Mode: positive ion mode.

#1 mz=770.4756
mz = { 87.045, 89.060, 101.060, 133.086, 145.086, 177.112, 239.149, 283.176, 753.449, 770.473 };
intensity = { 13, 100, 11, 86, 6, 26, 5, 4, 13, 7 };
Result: Ion C33H72NO18+, likely [M+NH4]+ of C33H68O18; structure open. (p = 0.90). Retention time: 657 s.
Candidates for C33H68O18 [M+NH4]+, with the chance of each: OCCOCCOCCOCCOCCOCC(COCCOCCOCCOCCOCCO)OCCOCCOCCOCCOCCO, p=0.13; none of these, p=0.87
Peak formulas, by exact mass: m/z 770.473 precursor; m/z 753.449 C33H69O18+; m/z 283.176 C12H27O7+; m/z 239.149 C10H23O6+; m/z 177.112 C8H17O4+; m/z 145.086 C7H13O3+; m/z 133.086 C6H13O3+; m/z 101.060 C5H9O2+; m/z 89.060 C4H9O2+; m/z 87.045 C4H7O2+

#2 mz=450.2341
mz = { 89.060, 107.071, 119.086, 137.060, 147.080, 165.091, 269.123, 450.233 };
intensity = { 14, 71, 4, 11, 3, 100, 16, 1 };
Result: Ion C20H36NO10+; neutral C20H32O10, RDBE 5; structure open. Retention time: 657 s.
Peak formulas, by exact mass: m/z 450.233 precursor; m/z 269.123 C10H21O8+; m/z 165.091 C10H13O2+; m/z 137.060 C8H9O2+; m/z 107.071 C4H11O3+; m/z 89.060 C4H9O2+

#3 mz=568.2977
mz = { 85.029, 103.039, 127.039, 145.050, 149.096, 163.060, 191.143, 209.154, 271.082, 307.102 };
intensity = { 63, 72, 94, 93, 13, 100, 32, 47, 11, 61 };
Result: Ion C25H46NO13+, likely [M+NH4]+ of C25H42O13; structure open. (p = 0.97). Retention time: 655 s.
Peak formulas, by exact mass: m/z 307.102 C12H19O9+; m/z 271.082 C12H15O7+; m/z 209.154 C13H21O2+; m/z 191.143 C13H19O+; m/z 163.060 C6H11O5+; m/z 149.096 C10H13O+; m/z 145.050 C6H9O4+; m/z 127.039 C6H7O3+; m/z 103.039 C4H7O3+; m/z 85.029 C4H5O2+

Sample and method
Sample origin: Piper nigrum
Mass spectrometer: Q Exactive
Material: leaf
Data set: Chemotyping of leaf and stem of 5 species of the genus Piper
